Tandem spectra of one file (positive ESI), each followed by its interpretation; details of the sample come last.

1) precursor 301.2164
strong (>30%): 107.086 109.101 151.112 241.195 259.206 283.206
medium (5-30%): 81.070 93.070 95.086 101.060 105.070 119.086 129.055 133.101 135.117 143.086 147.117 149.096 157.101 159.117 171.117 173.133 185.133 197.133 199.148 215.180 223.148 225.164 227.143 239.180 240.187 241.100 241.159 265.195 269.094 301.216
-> Ion formula C20H29O2+; adduct and structure open. RT = 9.9 min.
Peak formulas, by exact mass: 81.070 C6H9+ | 93.070 C7H9+ | 95.086 C7H11+ | 101.060 C5H9O2+ | 105.070 C8H9+ | 107.086 C8H11+ | 109.101 C8H13+ | 119.086 C9H11+ | 133.101 C10H13+ | 135.117 C10H15+ | 143.086 C11H11+ | 147.117 C11H15+ | 149.096 C10H13O+ | 151.112 C10H15O+ | 157.101 C12H13+ | 159.117 C12H15+ | 171.117 C13H15+ | 173.133 C13H17+ | 185.133 C14H17+ | 197.133 C15H17+ | 199.148 C15H19+ | 215.180 C16H23+ loss of C4H6O2 | 223.148 C17H19+ loss of C3H10O2 | 225.164 C17H21+ loss of C3H8O2 | 227.143 C16H19O+ loss of C4H10O | 239.180 C18H23+ loss of C2H6O2 | 241.159 C17H21O+ loss of C3H8O | 241.195 C18H25+ loss of C2H4O2 | 259.206 C18H27O+ loss of C2H2O | 265.195 C20H25+ loss of 2 H2O | 283.206 C20H27O+ loss of H2O | 301.216 C20H29O2+ (precursor)

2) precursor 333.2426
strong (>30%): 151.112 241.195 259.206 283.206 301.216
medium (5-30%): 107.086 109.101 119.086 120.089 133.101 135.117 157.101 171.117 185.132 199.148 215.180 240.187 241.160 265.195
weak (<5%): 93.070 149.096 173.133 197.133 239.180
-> Ion formula C21H33O3+; adduct and structure open. RT = 9.9 min.
Peak formulas, by exact mass: 93.070 C7H9+ | 107.086 C8H11+ | 109.101 C8H13+ | 119.086 C9H11+ | 133.101 C10H13+ | 135.117 C10H15+ | 149.096 C10H13O+ | 151.112 C10H15O+ | 157.101 C12H13+ | 171.117 C13H15+ | 173.133 C13H17+ | 185.132 C14H17+ | 199.148 C15H19+ | 215.180 C16H23+ | 239.180 C18H23+ loss of C3H10O3 | 241.195 C18H25+ loss of C3H8O3 | 259.206 C18H27O+ loss of C3H6O2 | 265.195 C20H25+ loss of CH8O3 | 283.206 C20H27O+ loss of CH6O2 | 301.216 C20H29O2+ loss of CH4O

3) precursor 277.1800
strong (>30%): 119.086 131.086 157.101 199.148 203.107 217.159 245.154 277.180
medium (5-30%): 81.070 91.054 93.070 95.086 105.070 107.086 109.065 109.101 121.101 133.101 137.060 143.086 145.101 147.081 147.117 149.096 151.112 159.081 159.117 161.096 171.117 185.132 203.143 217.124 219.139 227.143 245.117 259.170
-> Ion formula C17H25O3+; adduct and structure open. RT = 9.9 min.
Peak formulas, by exact mass: 81.070 C6H9+ | 91.054 C7H7+ | 93.070 C7H9+ | 95.086 C7H11+ | 105.070 C8H9+ | 107.086 C8H11+ | 109.065 C7H9O+ | 109.101 C8H13+ | 119.086 C9H11+ | 121.101 C9H13+ | 131.086 C10H11+ | 133.101 C10H13+ | 137.060 C8H9O2+ | 143.086 C11H11+ | 145.101 C11H13+ | 147.081 C10H11O+ | 147.117 C11H15+ | 149.096 C10H13O+ | 151.112 C10H15O+ | 157.101 C12H13+ | 159.081 C11H11O+ | 159.117 C12H15+ | 161.096 C11H13O+ | 171.117 C13H15+ | 185.132 C14H17+ loss of C3H8O3 | 199.148 C15H19+ loss of C2H6O3 | 203.107 C13H15O2+ loss of C4H10O | 203.143 C14H19O+ loss of C3H6O2 | 217.159 C15H21O+ loss of C2H4O2 | 219.139 C14H19O2+ loss of C3H6O | 227.143 C16H19O+ loss of CH6O2 | 245.154 C16H21O2+ loss of CH4O | 259.170 C17H23O2+ loss of H2O | 277.180 C17H25O3+ (precursor)

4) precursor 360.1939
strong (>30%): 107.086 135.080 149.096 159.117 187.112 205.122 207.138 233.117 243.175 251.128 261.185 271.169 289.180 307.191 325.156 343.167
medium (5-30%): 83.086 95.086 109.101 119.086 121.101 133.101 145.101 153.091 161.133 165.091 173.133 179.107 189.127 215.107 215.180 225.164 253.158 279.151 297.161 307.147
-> Ion formula C18H31ClNO4+; adduct and structure open. RT = 9.9 min.
Peak formulas, by exact mass: 83.086 C6H11+ | 95.086 C7H11+ | 107.086 C8H11+ | 109.101 C8H13+ | 119.086 C9H11+ | 121.101 C9H13+ | 133.101 C10H13+ | 135.080 C9H11O+ | 145.101 C11H13+ | 149.096 C10H13O+ | 153.091 C9H13O2+ | 159.117 C12H15+ | 161.133 C12H17+ | 165.091 C10H13O2+ | 173.133 C13H17+ | 179.107 C11H15O2+ | 187.112 C13H15O+ | 189.127 C13H17O+ | 207.138 C13H19O2+ | 215.180 C16H23+ | 225.164 C17H21+ | 243.175 C17H23O+ | 253.158 C12H26ClO3+ | 261.185 C17H25O2+ loss of CH6ClNO2 | 279.151 C17H24ClO+ loss of CH7NO3 | 297.161 C17H26ClO2+ loss of CH5NO2 | 307.147 C18H24ClO2+ loss of 2 H2O + NH3 | 325.156 C18H26ClO3+ loss of H2O + NH3 | 343.167 C18H28ClO4+ loss of NH3

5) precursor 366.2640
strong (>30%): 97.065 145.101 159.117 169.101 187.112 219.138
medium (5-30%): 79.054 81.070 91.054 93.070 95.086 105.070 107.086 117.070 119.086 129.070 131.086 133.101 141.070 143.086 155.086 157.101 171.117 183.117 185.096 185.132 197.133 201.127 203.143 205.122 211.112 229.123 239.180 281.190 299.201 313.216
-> Ion C21H36NO4+, likely [M+NH4]+ of C21H32O4; structure open. RT = 10.0 min.
Peak formulas, by exact mass: 79.054 C6H7+ | 81.070 C6H9+ | 91.054 C7H7+ | 93.070 C7H9+ | 95.086 C7H11+ | 97.065 C6H9O+ | 105.070 C8H9+ | 107.086 C8H11+ | 117.070 C9H9+ | 119.086 C9H11+ | 129.070 C10H9+ | 131.086 C10H11+ | 133.101 C10H13+ | 141.070 C11H9+ | 143.086 C11H11+ | 145.101 C11H13+ | 155.086 C12H11+ | 157.101 C12H13+ | 159.117 C12H15+ | 169.101 C13H13+ | 171.117 C13H15+ | 183.117 C14H15+ | 185.096 C13H13O+ | 185.132 C14H17+ | 187.112 C13H15O+ | 197.133 C15H17+ | 201.127 C14H17O+ | 203.143 C14H19O+ | 205.122 C13H17O2+ | 219.138 C14H19O2+ | 239.180 C18H23+ | 281.190 C20H25O+ loss of CH11NO3 | 299.201 C20H27O2+ loss of CH9NO2 | 313.216 C21H29O2+ loss of 2 H2O + NH3

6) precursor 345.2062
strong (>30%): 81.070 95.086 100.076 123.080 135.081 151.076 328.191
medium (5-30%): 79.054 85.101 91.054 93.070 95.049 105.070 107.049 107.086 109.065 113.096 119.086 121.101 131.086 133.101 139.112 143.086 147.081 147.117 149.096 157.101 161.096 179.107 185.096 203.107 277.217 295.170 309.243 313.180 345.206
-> Ion formula C21H29O4+; adduct and structure open. RT = 10.0 min.
Peak formulas, by exact mass: 79.054 C6H7+ | 81.070 C6H9+ | 85.101 C6H13+ | 91.054 C7H7+ | 93.070 C7H9+ | 95.049 C6H7O+ | 95.086 C7H11+ | 105.070 C8H9+ | 107.049 C7H7O+ | 107.086 C8H11+ | 109.065 C7H9O+ | 113.096 C7H13O+ | 119.086 C9H11+ | 121.101 C9H13+ | 123.080 C8H11O+ | 131.086 C10H11+ | 133.101 C10H13+ | 135.081 C9H11O+ | 139.112 C9H15O+ | 143.086 C11H11+ | 147.081 C10H11O+ | 147.117 C11H15+ | 149.096 C10H13O+ | 151.076 C9H11O2+ | 157.101 C12H13+ | 161.096 C11H13O+ | 179.107 C11H15O2+ | 185.096 C13H13O+ | 203.107 C13H15O2+ | 295.170 C20H23O2+ loss of CH6O2 | 313.180 C20H25O3+ loss of CH4O | 345.206 C21H29O4+ (precursor)

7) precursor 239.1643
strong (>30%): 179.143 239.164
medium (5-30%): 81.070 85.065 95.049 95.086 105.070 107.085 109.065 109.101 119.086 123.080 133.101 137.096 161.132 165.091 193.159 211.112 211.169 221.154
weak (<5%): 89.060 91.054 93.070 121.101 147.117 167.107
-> Ion formula C14H23O3+; adduct and structure open. RT = 10.0 min.
Peak formulas, by exact mass: 81.070 C6H9+ | 85.065 C5H9O+ | 91.054 C7H7+ | 93.070 C7H9+ | 95.049 C6H7O+ | 95.086 C7H11+ | 105.070 C8H9+ | 107.085 C8H11+ | 109.065 C7H9O+ | 109.101 C8H13+ | 119.086 C9H11+ | 121.101 C9H13+ | 123.080 C8H11O+ | 133.101 C10H13+ | 137.096 C9H13O+ | 147.117 C11H15+ loss of C3H8O3 | 161.132 C12H17+ loss of C2H6O3 | 165.091 C10H13O2+ loss of C4H10O | 167.107 C10H15O2+ loss of C4H8O | 179.143 C12H19O+ loss of C2H4O2 | 193.159 C13H21O+ loss of CH2O2 | 211.169 C13H23O2+ loss of CO | 221.154 C14H21O2+ loss of H2O | 239.164 C14H23O3+ (precursor)

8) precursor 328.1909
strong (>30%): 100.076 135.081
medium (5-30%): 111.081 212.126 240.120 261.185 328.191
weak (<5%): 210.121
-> Ion formula C20H26NO3+; adduct and structure open. RT = 10.0 min.
Peak formulas, by exact mass: 100.076 C5H10NO+ | 111.081 C7H11O+ | 135.081 C9H11O+ | 261.185 C17H25O2+ loss of C3HNO | 328.191 C20H26NO3+ (precursor)

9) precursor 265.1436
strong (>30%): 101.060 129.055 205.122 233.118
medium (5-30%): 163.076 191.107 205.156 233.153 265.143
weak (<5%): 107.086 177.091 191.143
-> Ion C15H21O4+, likely [M+H]+ of C15H20O4; structure open. RT = 10.0 min.
Peak formulas, by exact mass: 101.060 C5H9O2+ | 107.086 C8H11+ | 129.055 C6H9O3+ | 163.076 C10H11O2+ | 177.091 C11H13O2+ loss of C4H8O2 | 191.107 C12H15O2+ loss of C3H6O2 | 191.143 C13H19O+ loss of C2H2O3 | 205.122 C13H17O2+ loss of C2H4O2 | 233.118 C14H17O3+ loss of CH4O | 265.143 C15H21O4+ (precursor)

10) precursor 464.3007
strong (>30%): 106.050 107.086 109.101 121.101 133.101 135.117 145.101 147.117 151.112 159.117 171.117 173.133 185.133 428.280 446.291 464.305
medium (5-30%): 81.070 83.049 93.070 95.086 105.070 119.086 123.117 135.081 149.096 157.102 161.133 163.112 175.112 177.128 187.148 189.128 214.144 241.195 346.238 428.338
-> Unassigned. RT = 10.0 min

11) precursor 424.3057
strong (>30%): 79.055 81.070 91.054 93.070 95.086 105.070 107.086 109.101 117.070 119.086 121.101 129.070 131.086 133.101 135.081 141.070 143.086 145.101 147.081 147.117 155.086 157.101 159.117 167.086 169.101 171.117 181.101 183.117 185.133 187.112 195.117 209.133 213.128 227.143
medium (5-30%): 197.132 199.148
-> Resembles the [M+NH4]+ spectrum of Limaprost (CCCCC(C)CC(O)C=CC1C(O)CC(=O)C1CCCCC=CC(=O)O, m/z 398.2901); the precursor differs by +C2H2. That gives C24H38O5 ([M+NH4]+). The formula is firmer than the structure. RT = 10.0 min.
Peak formulas, by exact mass: 79.055 C6H7+ | 81.070 C6H9+ | 91.054 C7H7+ | 93.070 C7H9+ | 95.086 C7H11+ | 105.070 C8H9+ | 107.086 C8H11+ | 109.101 C8H13+ | 117.070 C9H9+ | 119.086 C9H11+ | 121.101 C9H13+ | 129.070 C10H9+ | 131.086 C10H11+ | 133.101 C10H13+ | 141.070 C11H9+ | 143.086 C11H11+ | 145.101 C11H13+ | 147.081 C10H11O+ | 147.117 C11H15+ | 155.086 C12H11+ | 157.101 C12H13+ | 159.117 C12H15+ | 167.086 C13H11+ | 169.101 C13H13+ | 171.117 C13H15+ | 181.101 C14H13+ | 183.117 C14H15+ | 185.133 C14H17+ | 195.117 C15H15+ | 209.133 C16H17+

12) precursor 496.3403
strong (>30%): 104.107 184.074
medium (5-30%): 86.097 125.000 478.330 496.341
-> Level 3: LPC 16:0 | C24H50NO7P | [M+H]+. Branching and the place of the chain on the backbone are not determined. RT = 10.1 min.
Peak formulas, by exact mass: 86.097 C5H12N+ | 104.107 C5H14NO+ | 125.000 C2H6O4P+ | 184.074 C5H15NO4P+ | 478.330 C24H49NO6P+ loss of H2O | 496.341 C24H51NO7P+ (precursor)

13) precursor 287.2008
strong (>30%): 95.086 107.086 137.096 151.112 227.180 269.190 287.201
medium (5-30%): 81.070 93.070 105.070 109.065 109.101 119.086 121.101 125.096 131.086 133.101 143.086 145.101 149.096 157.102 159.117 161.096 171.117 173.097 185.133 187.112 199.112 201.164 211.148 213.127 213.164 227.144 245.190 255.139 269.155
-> Ion formula C19H27O2+; adduct and structure open. RT = 10.1 min.
Peak formulas, by exact mass: 81.070 C6H9+ | 93.070 C7H9+ | 95.086 C7H11+ | 105.070 C8H9+ | 107.086 C8H11+ | 109.065 C7H9O+ | 109.101 C8H13+ | 119.086 C9H11+ | 121.101 C9H13+ | 125.096 C8H13O+ | 131.086 C10H11+ | 133.101 C10H13+ | 137.096 C9H13O+ | 143.086 C11H11+ | 145.101 C11H13+ | 149.096 C10H13O+ | 151.112 C10H15O+ | 157.102 C12H13+ | 159.117 C12H15+ | 161.096 C11H13O+ | 171.117 C13H15+ | 173.097 C12H13O+ | 185.133 C14H17+ | 187.112 C13H15O+ | 199.112 C14H15O+ loss of C5H12O | 201.164 C15H21+ loss of C4H6O2 | 211.148 C16H19+ loss of C3H8O2 | 213.127 C15H17O+ loss of C4H10O | 213.164 C16H21+ loss of C3H6O2 | 227.144 C16H19O+ loss of C3H8O | 227.180 C17H23+ loss of C2H4O2 | 245.190 C17H25O+ loss of C2H2O | 269.190 C19H25O+ loss of H2O | 287.201 C19H27O2+ (precursor)

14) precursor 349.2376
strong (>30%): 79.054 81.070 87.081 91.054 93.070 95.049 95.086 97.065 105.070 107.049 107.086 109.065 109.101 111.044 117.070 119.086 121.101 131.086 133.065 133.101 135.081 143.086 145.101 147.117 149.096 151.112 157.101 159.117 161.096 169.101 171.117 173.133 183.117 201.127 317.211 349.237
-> Ion C21H33O4+, likely [M+H]+ of C21H32O4; structure open. RT = 10.1 min.
Peak formulas, by exact mass: 79.054 C6H7+ | 81.070 C6H9+ | 87.081 C5H11O+ | 91.054 C7H7+ | 93.070 C7H9+ | 95.049 C6H7O+ | 95.086 C7H11+ | 97.065 C6H9O+ | 105.070 C8H9+ | 107.049 C7H7O+ | 107.086 C8H11+ | 109.065 C7H9O+ | 109.101 C8H13+ | 111.044 C6H7O2+ | 117.070 C9H9+ | 119.086 C9H11+ | 121.101 C9H13+ | 131.086 C10H11+ | 133.065 C9H9O+ | 133.101 C10H13+ | 135.081 C9H11O+ | 143.086 C11H11+ | 145.101 C11H13+ | 147.117 C11H15+ | 149.096 C10H13O+ | 151.112 C10H15O+ | 157.101 C12H13+ | 159.117 C12H15+ | 161.096 C11H13O+ | 169.101 C13H13+ | 171.117 C13H15+ | 173.133 C13H17+ | 183.117 C14H15+ | 201.127 C14H17O+ | 317.211 C20H29O3+ loss of CH4O | 349.237 C21H33O4+ (precursor)

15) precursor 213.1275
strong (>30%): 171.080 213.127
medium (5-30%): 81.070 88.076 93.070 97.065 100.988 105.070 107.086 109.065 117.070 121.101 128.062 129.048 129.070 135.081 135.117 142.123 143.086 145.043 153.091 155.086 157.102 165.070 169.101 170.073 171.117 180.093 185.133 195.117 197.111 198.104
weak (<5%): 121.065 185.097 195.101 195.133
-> Ion formula C15H17O+; adduct and structure open. RT = 10.1 min.
Peak formulas, by exact mass: 81.070 C6H9+ | 93.070 C7H9+ | 97.065 C6H9O+ | 105.070 C8H9+ | 107.086 C8H11+ | 109.065 C7H9O+ | 117.070 C9H9+ loss of C6H8O | 121.065 C8H9O+ loss of C7H8 | 121.101 C9H13+ loss of C6H4O | 128.062 C10H8+• | 129.070 C10H9+ loss of C5H8O | 135.081 C9H11O+ loss of C6H6 | 143.086 C11H11+ loss of C4H6O | 155.086 C12H11+ loss of C3H6O | 157.102 C12H13+ loss of C3H4O | 165.070 C13H9+ loss of C2H8O | 169.101 C13H13+ loss of C2H4O | 170.073 C12H10O+• | 171.080 C12H11O+ loss of C3H6 | 171.117 C13H15+ loss of C2H2O | 180.093 C14H12+• | 185.133 C14H17+ loss of CO | 195.117 C15H15+ loss of H2O | 198.104 C14H14O+• | 213.127 C15H17O+ (precursor)

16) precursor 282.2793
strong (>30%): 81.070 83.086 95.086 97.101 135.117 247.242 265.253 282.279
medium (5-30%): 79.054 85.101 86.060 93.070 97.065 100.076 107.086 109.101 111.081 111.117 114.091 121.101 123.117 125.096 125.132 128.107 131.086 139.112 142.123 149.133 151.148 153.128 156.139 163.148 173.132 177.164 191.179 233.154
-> Ion formula C18H36NO+; adduct and structure open. RT = 10.1 min.
Peak formulas, by exact mass: 79.054 C6H7+ | 81.070 C6H9+ | 83.086 C6H11+ | 85.101 C6H13+ | 86.060 C4H8NO+ | 93.070 C7H9+ | 95.086 C7H11+ | 97.065 C6H9O+ | 97.101 C7H13+ | 100.076 C5H10NO+ | 107.086 C8H11+ | 109.101 C8H13+ | 111.081 C7H11O+ | 111.117 C8H15+ | 114.091 C6H12NO+ | 121.101 C9H13+ | 123.117 C9H15+ | 125.096 C8H13O+ | 125.132 C9H17+ | 128.107 C7H14NO+ | 135.117 C10H15+ | 139.112 C9H15O+ | 142.123 C8H16NO+ | 149.133 C11H17+ | 151.148 C11H19+ | 153.128 C10H17O+ | 156.139 C9H18NO+ | 247.242 C18H31+ loss of H2O + NH3 | 265.253 C18H33O+ loss of NH3 | 282.279 C18H36NO+ (precursor)

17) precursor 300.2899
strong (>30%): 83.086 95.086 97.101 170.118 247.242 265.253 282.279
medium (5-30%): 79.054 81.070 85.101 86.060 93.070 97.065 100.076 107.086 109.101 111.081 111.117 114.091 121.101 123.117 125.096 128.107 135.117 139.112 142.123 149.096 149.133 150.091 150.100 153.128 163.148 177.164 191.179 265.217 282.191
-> Ion formula C18H38NO2+; adduct and structure open. RT = 10.1 min.
Peak formulas, by exact mass: 79.054 C6H7+ | 81.070 C6H9+ | 83.086 C6H11+ | 85.101 C6H13+ | 86.060 C4H8NO+ | 93.070 C7H9+ | 95.086 C7H11+ | 97.065 C6H9O+ | 97.101 C7H13+ | 100.076 C5H10NO+ | 107.086 C8H11+ | 109.101 C8H13+ | 111.081 C7H11O+ | 111.117 C8H15+ | 114.091 C6H12NO+ | 121.101 C9H13+ | 123.117 C9H15+ | 125.096 C8H13O+ | 128.107 C7H14NO+ | 135.117 C10H15+ | 139.112 C9H15O+ | 142.123 C8H16NO+ | 149.133 C11H17+ | 153.128 C10H17O+ | 163.148 C12H19+ | 247.242 C18H31+ loss of 2 H2O + NH3 | 265.253 C18H33O+ loss of H2O + NH3 | 282.279 C18H36NO+ loss of H2O

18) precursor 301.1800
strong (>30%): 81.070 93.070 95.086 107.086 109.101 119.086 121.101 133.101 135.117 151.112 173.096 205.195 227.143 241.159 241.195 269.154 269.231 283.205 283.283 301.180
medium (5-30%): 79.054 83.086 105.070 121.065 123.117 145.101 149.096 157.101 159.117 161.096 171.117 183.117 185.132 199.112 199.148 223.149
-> Ion formula C19H25O3+; adduct and structure open. RT = 10.1 min.
Peak formulas, by exact mass: 79.054 C6H7+ | 81.070 C6H9+ | 83.086 C6H11+ | 93.070 C7H9+ | 95.086 C7H11+ | 105.070 C8H9+ | 107.086 C8H11+ | 109.101 C8H13+ | 119.086 C9H11+ | 121.065 C8H9O+ | 121.101 C9H13+ | 123.117 C9H15+ | 133.101 C10H13+ | 135.117 C10H15+ | 145.101 C11H13+ | 149.096 C10H13O+ | 151.112 C10H15O+ | 157.101 C12H13+ | 159.117 C12H15+ | 161.096 C11H13O+ | 171.117 C13H15+ | 173.096 C12H13O+ | 183.117 C14H15+ | 185.132 C14H17+ | 199.112 C14H15O+ | 199.148 C15H19+ | 223.149 C17H19+ loss of C2H6O3 | 227.143 C16H19O+ loss of C3H6O2 | 241.159 C17H21O+ loss of C2H4O2 | 269.154 C18H21O2+ loss of CH4O | 301.180 C19H25O3+ (precursor)

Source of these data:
Source given for the study: Ocean Environmental Samples
Mass spectrometer: Q Exactive
Run details: method: Q Exactive
Title: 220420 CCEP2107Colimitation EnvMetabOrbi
Tags: Ocean
Repository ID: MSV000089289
